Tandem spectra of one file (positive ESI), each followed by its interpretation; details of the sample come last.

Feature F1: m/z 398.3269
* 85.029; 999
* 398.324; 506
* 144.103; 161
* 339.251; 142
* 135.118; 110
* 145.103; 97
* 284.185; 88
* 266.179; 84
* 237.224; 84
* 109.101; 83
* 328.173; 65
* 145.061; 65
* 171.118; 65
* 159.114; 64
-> Fragments are those of a acylcarnitine. Mass fits CAR 16:1, C23H43NO4, as [M+H]+. Retention time: 6.2 min.
Peak formulas, by exact mass: 398.324 precursor; 339.251 C20H35O4+ (C3H9N lost); 284.185 C15H26NO4+; 237.224 C16H29O+; 171.118 C13H15+; 145.103 C11H13+; 144.103 C7H14NO2+; 135.118 C10H15+; 109.101 C8H13+; 85.029 C4H5O2+

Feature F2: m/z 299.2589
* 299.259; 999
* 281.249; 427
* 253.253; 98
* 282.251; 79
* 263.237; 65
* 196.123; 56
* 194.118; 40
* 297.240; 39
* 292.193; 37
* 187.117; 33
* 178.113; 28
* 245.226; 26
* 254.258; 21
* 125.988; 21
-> Ion C18H35O3+, likely [M+H]+ of C18H34O3; structure open. Retention time: 7.2 min.
Peak formulas, by exact mass: 299.259 precursor; 281.249 C18H33O2+ (H2O lost); 263.237 C18H31O+ (2 H2O lost); 253.253 C17H33O+ (CH2O2 lost); 245.226 C18H29+ (3 H2O lost)
Ranked candidates for C18H34O3 [M+H]+: FA 18:1+1O, CCCCCCCCC1OC1CCCCCCCC(=O)O (0.23); 10-Oxooctadecanoic acid, CCCCCCCCC(=O)CCCCCCCCC(=O)O (0.04); not listed (0.73)

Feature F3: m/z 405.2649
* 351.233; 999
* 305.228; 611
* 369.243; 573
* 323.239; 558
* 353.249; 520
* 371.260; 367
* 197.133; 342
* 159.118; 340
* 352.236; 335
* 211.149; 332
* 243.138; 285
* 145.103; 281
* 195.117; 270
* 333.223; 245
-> [M+H]+ of C24H36O5. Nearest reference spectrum 3a-7,12-diketo-cholanic-acid, CC(CCC(=O)O)C1CCC2C3C(=O)CC4CC(O)CCC4(C)C3CC(=O)C12C; the fit is partial, so an isomer is as likely. Retention time: 4.6 min.
Peak formulas, by exact mass: 369.243 C24H33O3+ (2 H2O lost); 351.233 C24H31O2+ (3 H2O lost); 333.223 C24H29O+ (H8O4 lost); 323.239 C23H31O+ (CH6O4 lost); 305.228 C23H29+; 243.138 C16H19O2+; 211.149 C16H19+; 197.133 C15H17+; 195.117 C15H15+; 159.118 C12H15+; 145.103 C11H13+

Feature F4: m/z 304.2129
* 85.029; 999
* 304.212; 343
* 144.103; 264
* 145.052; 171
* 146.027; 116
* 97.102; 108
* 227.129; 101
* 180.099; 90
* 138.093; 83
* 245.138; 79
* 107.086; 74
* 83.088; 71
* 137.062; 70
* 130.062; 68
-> [M+H]+ of CAR 8:0;O, C15H29NO5 (rule-based lipid annotation). Retention time: 3.1 min.
Peak formulas, by exact mass: 304.212 precursor; 245.138 C12H21O5+ (C3H9N lost); 227.129 C12H19O4+ (C3H11NO lost); 144.103 C7H14NO2+; 138.093 C8H12NO+; 107.086 C8H11+; 97.102 C7H13+; 85.029 C4H5O2+

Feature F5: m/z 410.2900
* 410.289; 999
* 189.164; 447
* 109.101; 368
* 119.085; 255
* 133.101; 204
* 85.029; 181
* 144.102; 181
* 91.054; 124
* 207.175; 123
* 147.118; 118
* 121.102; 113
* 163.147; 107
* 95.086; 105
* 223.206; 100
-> CAR 16:3;O, C23H39NO5, [M+H]+; acylcarnitine by its class-specific fragments. Retention time: 5.3 min.
Peak formulas, by exact mass: 410.289 precursor; 223.206 C15H27O+; 207.175 C14H23O+; 189.164 C14H21+; 163.147 C12H19+; 147.118 C11H15+; 144.102 C7H14NO2+; 133.101 C10H13+; 121.102 C9H13+; 119.085 C9H11+; 109.101 C8H13+; 95.086 C7H11+; 91.054 C7H7+; 85.029 C4H5O2+

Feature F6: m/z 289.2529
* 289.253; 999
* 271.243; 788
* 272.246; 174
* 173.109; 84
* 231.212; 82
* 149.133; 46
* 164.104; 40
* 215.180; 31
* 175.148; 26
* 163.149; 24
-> The ion is C20H33O+. Retention time: 6.5 min.
Peak formulas, by exact mass: 289.253 precursor; 271.243 C20H31+ (H2O lost); 231.212 C17H27+ (C3H6O lost); 149.133 C11H17+

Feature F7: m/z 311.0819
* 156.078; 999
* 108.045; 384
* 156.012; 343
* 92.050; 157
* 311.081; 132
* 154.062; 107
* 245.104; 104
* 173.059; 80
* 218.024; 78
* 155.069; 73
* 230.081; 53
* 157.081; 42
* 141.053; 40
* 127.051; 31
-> The ion is C12H15N4O4S+. Retention time: 3.8 min.
Peak formulas, by exact mass: 311.081 precursor; 245.104 C12H13N4O2+ (H2O2S lost); 218.024 C6H8N3O4S+ (C6H7N lost); 156.078 C6H10N3O2+; 156.012 C6H6NO2S+; 154.062 C6H8N3O2+; 108.045 C6H6NO+; 92.050 C6H6N+

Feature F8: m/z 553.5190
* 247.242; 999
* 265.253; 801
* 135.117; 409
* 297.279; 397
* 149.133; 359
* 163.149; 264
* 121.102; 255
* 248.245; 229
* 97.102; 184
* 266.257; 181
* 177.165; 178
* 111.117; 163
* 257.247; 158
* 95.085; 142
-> The ion is C35H69O4+. Retention time: 10.3 min.
Peak formulas, by exact mass: 297.279 C19H37O2+; 265.253 C18H33O+; 257.247 C16H33O2+; 247.242 C18H31+; 177.165 C13H21+; 163.149 C12H19+; 149.133 C11H17+; 135.117 C10H15+; 121.102 C9H13+; 111.117 C8H15+; 97.102 C7H13+; 95.085 C7H11+

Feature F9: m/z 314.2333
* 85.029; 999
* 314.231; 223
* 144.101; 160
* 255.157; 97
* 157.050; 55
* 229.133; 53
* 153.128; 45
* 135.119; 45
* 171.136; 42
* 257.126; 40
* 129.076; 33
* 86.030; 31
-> acylcarnitine; CAR 10:1; C17H31NO4; [M+H]+. Retention time: 4.5 min.
Peak formulas, by exact mass: 314.231 precursor; 157.050 C7H9O4+; 153.128 C10H17O+; 144.101 C7H14NO2+; 135.119 C10H15+; 85.029 C4H5O2+

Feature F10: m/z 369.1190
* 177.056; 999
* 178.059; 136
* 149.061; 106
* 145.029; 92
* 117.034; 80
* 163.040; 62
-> The ion is C17H21O9+. Retention time: 3.0 min.
Peak formulas, by exact mass: 177.056 C10H9O3+; 163.040 C9H7O3+; 149.061 C9H9O2+; 145.029 C9H5O2+; 117.034 C8H5O+

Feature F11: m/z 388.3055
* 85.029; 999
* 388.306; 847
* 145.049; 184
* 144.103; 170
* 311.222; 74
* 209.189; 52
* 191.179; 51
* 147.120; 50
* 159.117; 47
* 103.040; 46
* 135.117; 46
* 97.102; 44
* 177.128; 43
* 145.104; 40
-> acylcarnitine; CAR 14:0;O; C21H41NO5; [M+H]+. Retention time: 5.4 min.
Peak formulas, by exact mass: 388.306 precursor; 311.222 C18H31O4+ (C3H11NO lost); 209.189 C14H25O+; 191.179 C14H23+; 177.128 C12H17O+; 159.117 C12H15+; 145.049 C6H9O4+; 144.103 C7H14NO2+; 135.117 C10H15+; 103.040 C4H7O3+; 97.102 C7H13+; 85.029 C4H5O2+

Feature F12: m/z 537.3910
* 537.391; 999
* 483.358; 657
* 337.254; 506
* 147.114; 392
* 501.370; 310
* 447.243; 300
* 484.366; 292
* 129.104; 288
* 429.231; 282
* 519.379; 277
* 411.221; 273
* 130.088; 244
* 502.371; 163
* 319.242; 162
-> Ion C30H53N2O6+, likely [M+H]+ of C30H52N2O6; structure open. Retention time: 4.3 min.
Peak formulas, by exact mass: 537.391 precursor; 519.379 C30H51N2O5+ (H2O lost); 501.370 C30H49N2O4+ (2 H2O lost); 484.366 C27H50NO6+ (C3H3N lost); 483.358 C30H47N2O3+ (3 H2O lost); 319.242 C19H31N2O2+; 147.114 C6H15N2O2+; 130.088 C6H12NO2+; 129.104 C6H13N2O+
Ranked candidates for C30H52N2O6 [M+H]+: Lys-CA, CC(CCC(=O)NC(CCCCN)C(=O)O)C1CCC2C3C(O)CC4CC(O)CCC4(C)C3CC(O)C12C (0.30); CC(CCC(=O)NC(CCCCN)C(=O)O)C1CCC2C3CC(O)C4CC(O)CCC4(C)C3CC(O)C12C (in silico) (0.05); not listed (0.65)

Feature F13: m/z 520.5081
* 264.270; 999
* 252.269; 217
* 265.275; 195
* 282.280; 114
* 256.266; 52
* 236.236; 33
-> The ion is C34H66NO2+. Retention time: 10.6 min.
Peak formulas, by exact mass: 282.280 C18H36NO+; 264.270 C18H34N+; 256.266 C16H34NO+; 252.269 C17H34N+

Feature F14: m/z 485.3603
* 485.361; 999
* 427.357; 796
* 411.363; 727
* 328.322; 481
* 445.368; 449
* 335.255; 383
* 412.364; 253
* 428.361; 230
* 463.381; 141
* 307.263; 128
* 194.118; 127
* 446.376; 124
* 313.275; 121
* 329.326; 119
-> Ion C29H50NaO4+, likely [M+Na]+ of C29H50O4; structure open. Likely class: Prenol lipids. Another ion of the same compound would help confirm this. Retention time: 8.1 min.
Peak formulas, by exact mass: 485.361 precursor; 335.255 C19H36NaO3+; 313.275 C19H37O3+

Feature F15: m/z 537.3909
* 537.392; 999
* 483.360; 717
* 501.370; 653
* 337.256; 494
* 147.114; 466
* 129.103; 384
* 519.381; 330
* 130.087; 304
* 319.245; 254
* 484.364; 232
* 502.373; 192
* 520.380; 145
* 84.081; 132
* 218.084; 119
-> Tentative: Lys-CA (C30H52N2O6, [M+H]+), CC(CCC(=O)NC(CCCCN)C(=O)O)C1CCC2C3C(O)CC4CC(O)CCC4(C)C3CC(O)C12C, or a close isomer. Retention time: 3.8 min.
Peak formulas, by exact mass: 537.392 precursor; 519.381 C30H51N2O5+ (H2O lost); 501.370 C30H49N2O4+ (2 H2O lost); 483.360 C30H47N2O3+ (3 H2O lost); 147.114 C6H15N2O2+; 130.087 C6H12NO2+; 129.103 C6H13N2O+; 84.081 C5H10N+

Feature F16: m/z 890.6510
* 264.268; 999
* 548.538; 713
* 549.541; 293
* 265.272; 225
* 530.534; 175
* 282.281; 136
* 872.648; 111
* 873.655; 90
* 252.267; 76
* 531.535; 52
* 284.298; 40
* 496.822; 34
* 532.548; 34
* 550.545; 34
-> Ion C48H92NO13+, likely [M+H]+ of C48H91NO13; structure open. Likely class: Sphingolipids. Retention time: 9.9 min.
Peak formulas, by exact mass: 872.648 C48H90NO12+ (H2O lost); 548.538 C36H70NO2+; 530.534 C36H68NO+; 284.298 C18H38NO+; 282.281 C18H36NO+; 264.268 C18H34N+; 252.267 C17H34N+

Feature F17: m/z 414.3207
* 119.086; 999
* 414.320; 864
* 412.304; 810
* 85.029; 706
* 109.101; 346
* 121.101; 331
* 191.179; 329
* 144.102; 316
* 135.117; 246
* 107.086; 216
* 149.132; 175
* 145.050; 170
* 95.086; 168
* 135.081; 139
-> Lipid: CAR 16:1;O (C23H43NO5, [M+H]+). Retention time: 5.7 min.
Peak formulas, by exact mass: 414.320 precursor; 191.179 C14H23+; 149.132 C11H17+; 145.050 C6H9O4+; 144.102 C7H14NO2+; 135.117 C10H15+; 135.081 C9H11O+; 121.101 C9H13+; 119.086 C9H11+; 109.101 C8H13+; 107.086 C8H11+; 95.086 C7H11+; 85.029 C4H5O2+

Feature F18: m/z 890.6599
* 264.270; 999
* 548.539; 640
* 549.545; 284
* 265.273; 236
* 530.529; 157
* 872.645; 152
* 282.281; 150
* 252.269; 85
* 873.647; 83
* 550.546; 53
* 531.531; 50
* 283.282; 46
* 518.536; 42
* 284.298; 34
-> Ion C48H92NO13+, likely [M+H]+ of C48H91NO13; structure open. Retention time: 9.9 min.
Peak formulas, by exact mass: 872.645 C48H90NO12+ (H2O lost); 548.539 C36H70NO2+; 530.529 C36H68NO+; 518.536 C35H68NO+; 282.281 C18H36NO+; 264.270 C18H34N+; 252.269 C17H34N+

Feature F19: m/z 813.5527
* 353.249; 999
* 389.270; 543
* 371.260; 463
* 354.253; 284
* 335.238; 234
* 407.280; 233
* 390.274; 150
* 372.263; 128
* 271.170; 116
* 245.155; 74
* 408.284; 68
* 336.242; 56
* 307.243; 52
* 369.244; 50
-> The ion is C48H77O10+. Retention time: 4.8 min.
Peak formulas, by exact mass: 407.280 C24H39O5+; 389.270 C24H37O4+; 371.260 C24H35O3+; 369.244 C24H33O3+; 353.249 C24H33O2+; 335.238 C24H31O+; 307.243 C23H31+; 271.170 C18H23O2+; 245.155 C16H21O2+

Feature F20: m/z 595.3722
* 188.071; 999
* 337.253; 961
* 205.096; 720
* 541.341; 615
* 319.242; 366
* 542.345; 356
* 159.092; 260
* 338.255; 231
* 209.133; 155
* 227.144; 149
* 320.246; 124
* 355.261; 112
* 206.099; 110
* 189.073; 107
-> Putatively Trp-CA (C35H50N2O6, [M+H]+): CC(CCC(=O)NC(Cc1c[nH]c2ccccc12)C(=O)O)C1CCC2C3C(O)CC4CC(O)CCC4(C)C3CC(O)C12C. Retention time: 5.4 min.
Peak formulas, by exact mass: 542.345 C32H48NO6+ (C3H3N lost); 541.341 C35H45N2O3+ (3 H2O lost); 355.261 C19H35N2O4+; 227.144 C16H19O+; 209.133 C16H17+; 205.096 C11H13N2O2+ (*NC(Cc1c[nH]c2ccccc12)C(=O)O); 188.071 C11H10NO2+ (*C(Cc1c[nH]c2ccccc12)C(=O)O); 159.092 C10H11N2+ tryptophan immonium

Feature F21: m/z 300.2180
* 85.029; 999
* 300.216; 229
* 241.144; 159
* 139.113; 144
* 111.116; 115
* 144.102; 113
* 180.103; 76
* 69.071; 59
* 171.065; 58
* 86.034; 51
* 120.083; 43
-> CAR 9:1, C16H29NO4, [M+H]+; acylcarnitine by its class-specific fragments. Retention time: 3.9 min.
Peak formulas, by exact mass: 300.216 precursor; 241.144 C13H21O4+ (C3H9N lost); 171.065 C8H11O4+; 144.102 C7H14NO2+; 139.113 C9H15O+; 120.083 C8H10N+; 111.116 C8H15+; 85.029 C4H5O2+; 69.071 C5H9+

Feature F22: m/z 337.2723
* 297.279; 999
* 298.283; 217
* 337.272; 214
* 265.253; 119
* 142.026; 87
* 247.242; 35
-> Ion C19H38NaO3+, likely [M+Na]+ of C19H38O3; structure open. Another ion of the same compound would help confirm this. Retention time: 8.0 min.
Peak formulas, by exact mass: 337.272 precursor; 297.279 C19H37O2+ (HNaO lost)

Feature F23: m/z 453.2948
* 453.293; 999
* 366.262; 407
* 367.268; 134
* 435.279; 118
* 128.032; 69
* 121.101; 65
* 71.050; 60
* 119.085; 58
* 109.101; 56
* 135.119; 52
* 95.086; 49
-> Ion C22H42N2NaO6+, likely [M+Na]+ of C22H42N2O6; structure open. Retention time: 6.4 min.
Peak formulas, by exact mass: 453.293 precursor; 128.032 C3H7NNaO3+; 109.101 C8H13+; 95.086 C7H11+; 71.050 C4H7O+
Ranked candidates for C22H42N2O6 [M+Na]+: N-3-hydroxy-13-methyl-hexadecanoyl glycyl-serine, CC(C)CCCCCCCCCCCC(O)CC(=O)NCC(=O)NC(CO)C(=O)O (0.21); CCCC(C)CCCCCCCCCC(O)CC(=O)NCC(=O)NC(CO)C(=O)O (0.05); CCCCCCCCCCCCCCC(O)CC(=O)NCC(=O)NC(CO)C(=O)O (in silico) (0.05); not listed (0.69)

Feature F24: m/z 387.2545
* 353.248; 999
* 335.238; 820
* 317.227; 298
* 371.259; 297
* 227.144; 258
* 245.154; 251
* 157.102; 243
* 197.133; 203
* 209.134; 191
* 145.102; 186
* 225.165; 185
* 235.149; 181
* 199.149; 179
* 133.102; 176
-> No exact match. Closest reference: 3alpha,6beta,7beta,12alpha-Tetrahydroxy-5beta-cholan-24-oic Acid, CC(CCC(=O)O)C1CCC2C3C(O)C(O)C4CC(O)CCC4(C)C3CC(O)C12C ([M+H-2H2O]+ 389.2686), shifted by -2.0157 (-H2). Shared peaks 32, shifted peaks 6. That gives C24H35O4+. The scaffold is a hypothesis. Retention time: 4.8 min.
Peak formulas, by exact mass: 245.154 C16H21O2+; 227.144 C16H19O+; 225.165 C17H21+; 209.134 C16H17+; 199.149 C15H19+; 197.133 C15H17+; 157.102 C12H13+; 145.102 C11H13+; 133.102 C10H13+

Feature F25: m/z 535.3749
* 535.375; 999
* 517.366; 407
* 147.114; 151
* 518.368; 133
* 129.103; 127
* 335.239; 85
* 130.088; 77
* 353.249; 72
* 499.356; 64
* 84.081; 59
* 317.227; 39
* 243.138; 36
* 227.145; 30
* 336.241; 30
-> The ion is C30H51N2O6+. Retention time: 4.0 min.
Peak formulas, by exact mass: 535.375 precursor; 517.366 C30H49N2O5+ (H2O lost); 499.356 C30H47N2O4+ (2 H2O lost); 317.227 C19H29N2O2+; 243.138 C16H19O2+; 227.145 C16H19O+; 147.114 C6H15N2O2+; 130.088 C6H12NO2+; 129.103 C6H13N2O+; 84.081 C5H10N+

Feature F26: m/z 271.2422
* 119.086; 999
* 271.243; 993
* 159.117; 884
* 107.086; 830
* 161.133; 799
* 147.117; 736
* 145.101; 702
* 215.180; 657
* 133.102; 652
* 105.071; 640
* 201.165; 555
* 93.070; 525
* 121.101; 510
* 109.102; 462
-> The ion is C20H31+. Retention time: 6.5 min.
Peak formulas, by exact mass: 271.243 precursor; 215.180 C16H23+ (C4H8 lost); 201.165 C15H21+ (C5H10 lost); 161.133 C12H17+; 159.117 C12H15+; 147.117 C11H15+; 145.101 C11H13+; 133.102 C10H13+; 121.101 C9H13+; 119.086 C9H11+; 109.102 C8H13+; 107.086 C8H11+; 105.071 C8H9+; 93.070 C7H9+

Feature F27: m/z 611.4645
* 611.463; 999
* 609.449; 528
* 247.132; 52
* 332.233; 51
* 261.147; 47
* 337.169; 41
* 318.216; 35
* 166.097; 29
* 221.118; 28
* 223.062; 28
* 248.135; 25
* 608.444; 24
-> No annotation. Retention time: 9.6 min.

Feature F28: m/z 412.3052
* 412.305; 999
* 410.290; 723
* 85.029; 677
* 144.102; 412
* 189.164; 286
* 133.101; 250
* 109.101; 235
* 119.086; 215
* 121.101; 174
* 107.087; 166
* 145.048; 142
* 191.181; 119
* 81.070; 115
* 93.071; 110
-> Level 3: CAR 16:2;O | C23H41NO5 | [M+H]+. Retention time: 5.4 min.
Peak formulas, by exact mass: 412.305 precursor; 191.181 C14H23+; 189.164 C14H21+; 145.048 C6H9O4+; 144.102 C7H14NO2+; 133.101 C10H13+; 121.101 C9H13+; 119.086 C9H11+; 109.101 C8H13+; 107.087 C8H11+; 93.071 C7H9+; 85.029 C4H5O2+; 81.070 C6H9+

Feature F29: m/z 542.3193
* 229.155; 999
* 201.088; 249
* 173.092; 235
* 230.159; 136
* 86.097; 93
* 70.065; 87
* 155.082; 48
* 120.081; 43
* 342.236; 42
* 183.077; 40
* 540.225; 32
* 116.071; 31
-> Ion C25H44N5O8+, likely [M+H]+ of C25H43N5O8; structure open. Retention time: 3.4 min.
Peak formulas, by exact mass: 342.236 C12H32N5O6+; 229.155 C11H21N2O3+; 201.088 C8H13N2O4+; 183.077 C8H11N2O3+; 173.092 C7H13N2O3+; 155.082 C7H11N2O2+; 120.081 C8H10N+; 86.097 C5H12N+; 70.065 C4H8N+

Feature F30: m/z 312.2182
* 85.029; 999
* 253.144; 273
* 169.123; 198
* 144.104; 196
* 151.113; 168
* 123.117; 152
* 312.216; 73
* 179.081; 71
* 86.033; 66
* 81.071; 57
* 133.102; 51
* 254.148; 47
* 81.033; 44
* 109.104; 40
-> Lipid: CAR 10:2 (C17H29NO4, [M+H]+). Retention time: 4.6 min.
Peak formulas, by exact mass: 312.216 precursor; 253.144 C14H21O4+ (C3H9N lost); 169.123 C10H17O2+; 151.113 C10H15O+; 144.104 C7H14NO2+; 133.102 C10H13+; 123.117 C9H15+; 85.029 C4H5O2+; 81.071 C6H9+; 81.033 C5H5O+

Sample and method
Sample origin: Homo sapiens
Acquired on: maXis
Preparation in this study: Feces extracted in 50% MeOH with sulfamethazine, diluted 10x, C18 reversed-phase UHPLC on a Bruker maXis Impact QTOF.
Material: feces
Method: C18 RP-UHPLC, Bruker maXis Impact
Extract: 50% methanol
Treatment: no buffer
Clinical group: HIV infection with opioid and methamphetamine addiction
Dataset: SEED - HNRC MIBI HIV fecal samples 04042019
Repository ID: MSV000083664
